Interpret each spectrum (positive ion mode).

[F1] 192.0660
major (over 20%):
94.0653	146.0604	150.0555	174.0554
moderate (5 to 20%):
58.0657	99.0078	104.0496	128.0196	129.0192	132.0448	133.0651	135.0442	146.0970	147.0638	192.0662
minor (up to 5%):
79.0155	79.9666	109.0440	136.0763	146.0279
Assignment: Ion formula C10H10NO3+; adduct and structure open. Retention time: 0.5 min.
Peaks:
  94.0653 C6H8N+ (C4H2O3 lost)
  99.0078 C4H3O3+ (C6H7N lost)
  104.0496 C7H6N+ (C3H4O3 lost)
  132.0448 C8H6NO+ (C2H4O2 lost)
  133.0651 C9H9O+ (CHNO2 lost)
  135.0442 C8H7O2+ (C2H3NO lost)
  136.0763 C8H10NO+ (C2O2 lost)
  146.0604 C9H8NO+ (CH2O2 lost)
  150.0555 C8H8NO2+ (C2H2O lost)
  174.0554 C10H8NO2+ (H2O lost)
  192.0662 C10H10NO3+ (precursor)

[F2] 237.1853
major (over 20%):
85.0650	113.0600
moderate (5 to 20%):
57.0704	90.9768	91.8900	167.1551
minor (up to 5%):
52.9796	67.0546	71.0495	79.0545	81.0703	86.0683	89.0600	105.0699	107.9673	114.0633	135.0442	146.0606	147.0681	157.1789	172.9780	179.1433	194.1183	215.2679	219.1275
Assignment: Ion formula C15H25O2+; adduct and structure open. Retention time: 5.4 min.
Peaks:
  57.0704 C4H9+ (C11H16O2 lost)
  85.0650 C5H9O+ (C10H16O lost)
  113.0600 C6H9O2+ (C9H16 lost)
  179.1433 C12H19O+ (C3H6O lost)

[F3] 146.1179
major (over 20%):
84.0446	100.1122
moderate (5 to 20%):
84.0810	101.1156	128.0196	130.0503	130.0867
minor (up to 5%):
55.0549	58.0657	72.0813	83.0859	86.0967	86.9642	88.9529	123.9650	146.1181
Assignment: Level 3: related to the [M+H]+ ion of a known compound, CC(O)CNC(C)C(=O)O, with +CH2 -O (-1.9793 Da). Likely C7H15NO2, observed as [M+H]+. The formula is firmer than the structure. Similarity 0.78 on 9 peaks. Retention time: 0.8 min.
Peaks:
  58.0657 C3H8N+ (C4H8O2 lost)
  72.0813 C4H10N+ (C3H6O2 lost)
  84.0446 C4H6NO+ (C3H10O lost)
  84.0810 C5H10N+ (C2H6O2 lost)
  86.0967 C5H12N+ (C2H4O2 lost)
  100.1122 C6H14N+ (CH2O2 lost)
  130.0867 C6H12NO2+ (CH4 lost)
  146.1181 C7H16NO2+ (precursor)

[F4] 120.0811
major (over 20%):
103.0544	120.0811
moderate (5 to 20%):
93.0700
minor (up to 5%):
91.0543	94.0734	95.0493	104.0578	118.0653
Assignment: Ion formula C8H10N+; adduct and structure open. May be an in-source fragment. Retention time: 0.5 min.
Peaks:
  91.0543 C7H7+ (CH3N lost)
  93.0700 C7H9+ (HCN lost)
  103.0544 C8H7+ (NH3 lost)
  120.0811 C8H10N+ (precursor)

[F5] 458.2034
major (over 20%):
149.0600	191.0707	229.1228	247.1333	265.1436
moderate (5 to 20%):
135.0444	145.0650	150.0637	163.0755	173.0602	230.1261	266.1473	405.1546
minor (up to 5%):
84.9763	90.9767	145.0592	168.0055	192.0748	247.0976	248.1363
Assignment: Ion C21H32NO10+, likely [M+NH4]+ of C21H28O10; structure open. Retention time: 3.0 min.
Peaks:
  135.0444 C8H7O2+
  145.0650 C10H9O+
  149.0600 C9H9O2+
  163.0755 C10H11O2+
  173.0602 C11H9O2+
  191.0707 C11H11O3+
  229.1228 C15H17O2+
  247.1333 C15H19O3+
  265.1436 C15H21O4+ (C6H11NO6 lost)
  405.1546 C21H25O8+ (2 H2O + NH3 lost)

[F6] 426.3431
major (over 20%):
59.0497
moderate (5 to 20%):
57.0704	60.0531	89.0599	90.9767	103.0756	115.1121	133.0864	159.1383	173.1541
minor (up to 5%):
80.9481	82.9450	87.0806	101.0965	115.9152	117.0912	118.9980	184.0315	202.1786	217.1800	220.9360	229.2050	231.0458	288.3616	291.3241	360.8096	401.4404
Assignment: Ion C21H48NO7+, likely [M+NH4]+ of C21H44O7; structure open. Retention time: 4.8 min.
Peaks:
  57.0704 C4H9+
  59.0497 C3H7O+
  89.0599 C4H9O2+
  101.0965 C6H13O+
  103.0756 C5H11O2+
  115.1121 C7H15O+
  117.0912 C6H13O2+
  133.0864 C6H13O3+
  159.1383 C9H19O2+
  173.1541 C10H21O2+

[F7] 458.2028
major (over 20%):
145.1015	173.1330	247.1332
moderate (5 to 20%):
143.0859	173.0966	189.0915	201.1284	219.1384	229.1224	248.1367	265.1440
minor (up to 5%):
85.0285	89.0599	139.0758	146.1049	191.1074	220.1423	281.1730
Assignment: Ion C21H32NO10+, likely [M+NH4]+ of C21H28O10; structure open. Retention time: 3.4 min.
Peaks:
  143.0859 C11H11+
  145.1015 C11H13+
  173.0966 C12H13O+
  173.1330 C13H17+
  189.0915 C12H13O2+
  191.1074 C12H15O2+
  201.1284 C14H17O+
  219.1384 C14H19O2+
  229.1224 C15H17O2+
  247.1332 C15H19O3+
  265.1440 C15H21O4+ (C6H11NO6 lost)

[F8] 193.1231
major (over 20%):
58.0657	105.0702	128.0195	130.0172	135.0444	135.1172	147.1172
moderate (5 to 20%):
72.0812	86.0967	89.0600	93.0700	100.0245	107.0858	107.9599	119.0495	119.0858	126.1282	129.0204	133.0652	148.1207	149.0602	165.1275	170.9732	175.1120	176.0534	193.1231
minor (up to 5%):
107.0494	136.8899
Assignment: Ion C12H17O2+, likely [M+H]+ of C12H16O2; structure open. Retention time: 3.4 min.
Peaks:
  93.0700 C7H9+ (C5H8O2 lost)
  105.0702 C8H9+ (C4H8O2 lost)
  107.0494 C7H7O+ (C5H10O lost)
  107.0858 C8H11+ (C4H6O2 lost)
  119.0495 C8H7O+ (C4H10O lost)
  119.0858 C9H11+ (C3H6O2 lost)
  133.0652 C9H9O+ (C3H8O lost)
  135.0444 C8H7O2+ (C4H10 lost)
  135.1172 C10H15+ (C2H2O2 lost)
  147.1172 C11H15+ (CH2O2 lost)
  149.0602 C9H9O2+ (C3H8 lost)
  165.1275 C11H17O+ (CO lost)
  175.1120 C12H15O+ (H2O lost)
  193.1231 C12H17O2+ (precursor)
Candidates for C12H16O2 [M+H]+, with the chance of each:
  0.37 Senkyunolide A, CCCCC1OC(=O)C2=C1CCC=C2
  0.08 5-methyl-2-oxatricyclo[6.3.1.04,12]dodec-7-en-3-one, CC1CC=C2CCCC3OC(=O)C1C23
  0.03 CCC1(C)C2OC(=O)C3C=CCCC321
  0.52 other

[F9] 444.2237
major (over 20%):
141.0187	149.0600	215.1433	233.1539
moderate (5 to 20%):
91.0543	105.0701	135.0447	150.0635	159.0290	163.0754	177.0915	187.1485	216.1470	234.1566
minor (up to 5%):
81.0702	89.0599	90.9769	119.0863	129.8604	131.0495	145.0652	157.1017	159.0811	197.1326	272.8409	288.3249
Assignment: Ion C21H34NO9+, likely [M+NH4]+ of C21H30O9; structure open. Retention time: 3.6 min.
Peaks:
  89.0599 C4H9O2+
  91.0543 C7H7+
  105.0701 C8H9+
  119.0863 C9H11+
  135.0447 C8H7O2+
  141.0187 C6H5O4+
  149.0600 C9H9O2+
  159.0290 C6H7O5+
  163.0754 C10H11O2+
  177.0915 C11H13O2+
  187.1485 C14H19+
  215.1433 C15H19O+
  233.1539 C15H21O2+

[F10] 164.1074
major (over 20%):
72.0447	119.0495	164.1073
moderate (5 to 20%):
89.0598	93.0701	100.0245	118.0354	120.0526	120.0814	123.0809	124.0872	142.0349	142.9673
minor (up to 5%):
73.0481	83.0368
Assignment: Ion C10H14NO+, likely [M+H]+ of C10H13NO; structure open. Retention time: 3.2 min.
Peaks:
  72.0447 C3H6NO+ (C7H8 lost)
  93.0701 C7H9+ (C3H5NO lost)
  119.0495 C8H7O+ (C2H7N lost)
  120.0814 C8H10N+ (C2H4O lost)
  123.0809 C8H11O+ (C2H3N lost)
  164.1073 C10H14NO+ (precursor)
Candidates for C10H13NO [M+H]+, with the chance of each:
  0.10 n,n,3-trimethylbenzamide, Cc1cccc(C(=O)N(C)C)c1
  0.09 N,N-dimethylcyclohepta-1,3,6-triene-1-carboxamide, CN(C)C(=O)C1=CC=CCC=C1
  0.06 N,N,4-trimethylbenzamide, Cc1ccc(C(=O)N(C)C)cc1
  0.06 N,N,2-trimethylbenzamide, Cc1ccccc1C(=O)N(C)C
  0.69 other

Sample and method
Organism: Homo sapiens
Acquired on: Q Exactive
Material: serum
Title: U19 T1000 Serum Untargeted Metabolomics
